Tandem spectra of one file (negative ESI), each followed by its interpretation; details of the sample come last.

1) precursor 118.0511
m/z=59.0138, I=100 [C2H3O2-] | m/z=60.9751, I=2 | m/z=71.0140, I=4 | m/z=72.0093, I=69 [C2H2NO2-] | m/z=74.0250, I=81 [C2H4NO2-] | m/z=76.9703, I=44 | m/z=94.9807, I=10 | m/z=101.0068, I=5 | m/z=118.0513, I=42 [C4H8NO3- precursor]
Which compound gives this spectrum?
Ion C4H8NO3-, likely [M-H]- of C4H9NO3; structure open. Observed at 609 s. Collision energy 40.
Structure candidates for C4H9NO3 [M-H]-, most likely first: .gamma.-Amino-.beta.-hydroxybutyric acid, NCC(O)CC(=O)O, p=0.38; threonine, CC(O)C(N)C(=O)O, p=0.11; N-ethoxy-N-hydroxyacetamide, CCON(O)C(C)=O, p=0.05; N-hydroxy-N-(2-hydroxyethyl)acetamide, CC(=O)N(O)CCO, p=0.03; not listed, p=0.43

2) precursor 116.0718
m/z=59.0138, I=21 [C2H3O2-] | m/z=73.0296, I=1 [C3H5O2-] | m/z=74.0249, I=3 [C2H4NO2-] | m/z=98.0251, I=1 | m/z=116.0720, I=100 [C5H10NO2- precursor]
Which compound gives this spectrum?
The ion is C5H10NO2-. Likely class: Carboxylic acids and derivatives. Observed at 595 s. Collision energy 40.

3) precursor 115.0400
m/z=57.0271, I=10 | m/z=71.0504, I=100 [C4H7O-] | m/z=97.0294, I=29 [C5H5O2-] | m/z=115.0402, I=57 [C5H7O3- precursor]
What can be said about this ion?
The ion is C5H7O3-. Observed at 593 s. Collision energy 40.

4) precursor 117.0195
m/z=59.0138, I=100 [C2H3O2-] | m/z=73.0297, I=14 [C3H5O2-]
Annotation?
Ion C4H5O4-, likely [M-H]- of C4H6O4; structure open. Observed at 616 s. Collision energy 40.

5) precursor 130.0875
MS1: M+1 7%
m/z=87.0454, I=9 [C4H7O2-] | m/z=88.0407, I=10 [C3H6NO2-] | m/z=130.0877, I=100 [C6H12NO2- precursor]
Best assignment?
The ion is C6H12NO2-. Likely class: Carboxylic acids and derivatives. Observed at 608 s. Collision energy 40.

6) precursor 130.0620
m/z=88.0408, I=100 [C3H6NO2-] | m/z=128.0358, I=6 | m/z=130.0608, I=3 [C4H8N3O2- precursor]
Which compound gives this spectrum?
Ion C4H8N3O2-, likely [M-H]- of C4H9N3O2; structure open. Likely class: Carboxylic acids and derivatives. Observed at 580 s. Collision energy 40.
Structure candidates for C4H9N3O2 [M-H]-, most likely first: Creatine, CN(CC(=O)O)C(=N)N, p=0.22; 2-carbamimidamidopropanoic acid, CC(NC(=N)N)C(=O)O, p=0.09; not listed, p=0.69

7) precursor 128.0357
m/z=59.0137, I=7 [C2H3O2-] | m/z=59.0331, I=1 | m/z=60.0172, I=3 | m/z=128.0356, I=100 [C5H6NO3- precursor]
Annotation?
The ion is C5H6NO3-. Observed at 617 s. Collision energy 40.

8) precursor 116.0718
m/z=59.0138, I=24 [C2H3O2-] | m/z=73.0298, I=3 [C3H5O2-] | m/z=100.9765, I=1 | m/z=116.0720, I=100 [C5H10NO2- precursor]
What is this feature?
The ion is C5H10NO2-. Observed at 583 s. Collision energy 40.

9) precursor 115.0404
m/z=71.0503, I=100 [C4H7O-] | m/z=79.0937, I=14 | m/z=84.8995, I=12 | m/z=97.0294, I=20 [C5H5O2-] | m/z=109.9803, I=14 | m/z=115.0402, I=81 [C5H7O3- precursor]
Best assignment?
The ion is C5H7O3-. Observed at 580 s. Collision energy 40.

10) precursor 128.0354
m/z=59.0137, I=7 [C2H3O2-] | m/z=60.0170, I=3 | m/z=85.0299, I=3 [C4H5O2-] | m/z=103.0198, I=2 | m/z=120.9097, I=2 | m/z=128.0356, I=100 [C5H6NO3- precursor]
What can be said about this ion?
The ion is C5H6NO3-. Observed at 606 s. Collision energy 40.

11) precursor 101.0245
m/z=59.0138, I=53 [C2H3O2-] | m/z=60.0173, I=19 | m/z=73.0298, I=100 [C3H5O2-] | m/z=101.0247, I=57 [C4H5O3- precursor]
What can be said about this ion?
The ion is C4H5O3-. Observed at 593 s. Collision energy 40.

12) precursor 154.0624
m/z=59.0138, I=100 [C2H3O2-] | m/z=73.0298, I=6 [C3H5O2-] | m/z=93.0460, I=7 [C5H5N2-] | m/z=110.0724, I=2 | m/z=137.0361, I=5 [C6H5N2O2-] | m/z=154.0628, I=14 [C6H8N3O2- precursor]
What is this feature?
The ion is C6H8N3O2-. Likely class: Carboxylic acids and derivatives. Observed at 627 s. Collision energy 40.

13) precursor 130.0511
m/z=88.0408, I=100 [C3H6NO2-] | m/z=128.0358, I=2 | m/z=130.0511, I=8 [C5H8NO3- precursor]
What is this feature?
The ion is C5H8NO3-. Likely class: Carboxylic acids and derivatives. Observed at 583 s. Collision energy 40.

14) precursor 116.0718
m/z=59.0138, I=21 [C2H3O2-] | m/z=73.0297, I=2 [C3H5O2-] | m/z=74.0248, I=4 [C2H4NO2-] | m/z=79.9843, I=1 | m/z=84.9348, I=2 | m/z=116.0720, I=100 [C5H10NO2- precursor]
What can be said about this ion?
The ion is C5H10NO2-. Observed at 617 s. Collision energy 40.

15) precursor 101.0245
m/z=57.0343, I=25 [C3H5O-] | m/z=59.0137, I=52 [C2H3O2-] | m/z=60.0171, I=34 | m/z=73.0296, I=100 [C3H5O2-] | m/z=87.9409, I=17 | m/z=101.0245, I=66 [C4H5O3- precursor]
Identity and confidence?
The ion is C4H5O3-. Observed at 612 s. Collision energy 40.

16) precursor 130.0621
m/z=87.0456, I=22 | m/z=88.0408, I=100 [C3H6NO2-] | m/z=113.0244, I=3 | m/z=130.0612, I=3 [C4H8N3O2- precursor]
What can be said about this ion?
Ion C4H8N3O2-, likely [M-H]- of C4H9N3O2; structure open. Observed at 603 s. Collision energy 40.
Structure candidates for C4H9N3O2 [M-H]-, most likely first: Creatine, CN(CC(=O)O)C(=N)N, p=0.34; 3-Guanidinopropionic acid, NC(N)=NCCC(=O)O, p=0.04; 2-carbamimidamidopropanoic acid, CC(NC(=N)N)C(=O)O, p=0.03; not listed, p=0.59

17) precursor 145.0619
m/z=59.0138, I=10 [C2H3O2-] | m/z=61.0179, I=13 | m/z=61.9883, I=7 | m/z=72.0092, I=7 [C2H2NO2-] | m/z=74.0249, I=15 [C2H4NO2-] | m/z=82.0303, I=8 [C4H4NO-] | m/z=83.0507, I=36 | m/z=84.0458, I=22 [C4H6NO-] | m/z=87.0090, I=15 [C3H3O3-] | m/z=92.1298, I=7 | m/z=97.0407, I=7 [C4H5N2O-] | m/z=99.0564, I=7 [C4H7N2O-] | m/z=99.0819, I=8 | m/z=101.0610, I=40 | m/z=101.0719, I=25 [C4H9N2O-] | m/z=109.0409, I=43 [C5H5N2O-] | m/z=121.1194, I=6 | m/z=125.0361, I=13 | m/z=127.0515, I=100 [C5H7N2O2-] | m/z=128.0356, I=50 [C5H6NO3-] | m/z=142.8481, I=8 | m/z=145.0620, I=85 [C5H9N2O3- precursor]
Annotation?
The ion is C5H9N2O3-. Likely class: Carboxylic acids and derivatives. Observed at 616 s. Collision energy 40.

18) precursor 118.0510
m/z=59.0138, I=100 [C2H3O2-] | m/z=60.0171, I=4 | m/z=60.9750, I=3 | m/z=72.0093, I=32 [C2H2NO2-] | m/z=73.0296, I=2 | m/z=74.0250, I=29 [C2H4NO2-] | m/z=76.9703, I=45 | m/z=94.9809, I=9 | m/z=101.0064, I=5 | m/z=118.0510, I=14 [C4H8NO3- precursor]
What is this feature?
Ion C4H8NO3-, likely [M-H]- of C4H9NO3; structure open. Observed at 587 s. Collision energy 40.
Structure candidates for C4H9NO3 [M-H]-, most likely first: .gamma.-Amino-.beta.-hydroxybutyric acid, NCC(O)CC(=O)O, p=0.38; threonine, CC(O)C(N)C(=O)O, p=0.11; N-ethoxy-N-hydroxyacetamide, CCON(O)C(C)=O, p=0.05; N-hydroxy-N-(2-hydroxyethyl)acetamide, CC(=O)N(O)CCO, p=0.03; not listed, p=0.43

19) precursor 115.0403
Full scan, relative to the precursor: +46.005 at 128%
m/z=71.0506, I=100 [C4H7O-] | m/z=97.0294, I=29 [C5H5O2-] | m/z=104.9581, I=14 | m/z=112.8542, I=14 | m/z=115.0405, I=82 [C5H7O3- precursor]
Best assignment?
The ion is C5H7O3-. Observed at 616 s. Collision energy 40.

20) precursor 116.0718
m/z=51.9818, I=1 | m/z=55.0301, I=1 | m/z=58.0808, I=1 | m/z=59.0138, I=17 [C2H3O2-] | m/z=72.0456, I=1 [C3H6NO-] | m/z=73.0297, I=2 [C3H5O2-] | m/z=74.0250, I=19 [C2H4NO2-] | m/z=89.0152, I=1 | m/z=98.0249, I=1 | m/z=116.0720, I=100 [C5H10NO2- precursor]
Which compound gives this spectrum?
The ion is C5H10NO2-. Likely class: Carboxylic acids and derivatives. Observed at 606 s. Collision energy 40.

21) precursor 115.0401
m/z=71.0505, I=100 [C4H7O-] | m/z=74.0250, I=67 | m/z=97.0298, I=21 [C5H5O2-] | m/z=106.0444, I=12 | m/z=115.0405, I=54 [C5H7O3- precursor]
Best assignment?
The ion is C5H7O3-. Observed at 604 s. Collision energy 40.

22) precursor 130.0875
m/z=88.0408, I=100 [C3H6NO2-] | m/z=130.0877, I=59 [C6H12NO2- precursor]
Identity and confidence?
The ion is C6H12NO2-. Observed at 585 s. Collision energy 40.

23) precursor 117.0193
m/z=53.0680, I=9 | m/z=59.0138, I=100 [C2H3O2-] | m/z=72.0091, I=20 | m/z=73.0297, I=20 [C3H5O2-] | m/z=74.0250, I=31 | m/z=85.0168, I=8
What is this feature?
The ion is C4H5O4-. Observed at 605 s. Collision energy 40.

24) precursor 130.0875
m/z=88.0408, I=100 [C3H6NO2-] | m/z=130.0876, I=69 [C6H12NO2- precursor]
What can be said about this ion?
The ion is C6H12NO2-. Observed at 596 s. Collision energy 40.

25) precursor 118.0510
m/z=59.0138, I=100 [C2H3O2-] | m/z=60.0172, I=4 | m/z=60.9753, I=3 | m/z=71.0139, I=3 | m/z=72.0094, I=25 [C2H2NO2-] | m/z=73.0297, I=3 | m/z=74.0251, I=20 [C2H4NO2-] | m/z=76.9704, I=59 | m/z=94.9813, I=10 | m/z=101.0067, I=8 | m/z=108.0668, I=3 | m/z=118.0512, I=9 [C4H8NO3- precursor]
What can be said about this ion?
Ion C4H8NO3-, likely [M-H]- of C4H9NO3; structure open. Observed at 621 s. Collision energy 40.
Structure candidates for C4H9NO3 [M-H]-, most likely first: .gamma.-Amino-.beta.-hydroxybutyric acid, NCC(O)CC(=O)O, p=0.38; threonine, CC(O)C(N)C(=O)O, p=0.11; N-ethoxy-N-hydroxyacetamide, CCON(O)C(C)=O, p=0.05; N-hydroxy-N-(2-hydroxyethyl)acetamide, CC(=O)N(O)CCO, p=0.03; not listed, p=0.43

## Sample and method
Organism: Mus musculus
MS platform: Thermo Q Exactive Plus Orbitrap
Preparation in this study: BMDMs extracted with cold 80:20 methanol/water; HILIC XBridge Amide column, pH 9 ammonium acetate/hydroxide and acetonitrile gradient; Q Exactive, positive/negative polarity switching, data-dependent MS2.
Run details: genotype: wild type; dose: 20 ng/mL; material: bone marrow-derived macrophages; treatment: IL-4; time: 16 hours
Title: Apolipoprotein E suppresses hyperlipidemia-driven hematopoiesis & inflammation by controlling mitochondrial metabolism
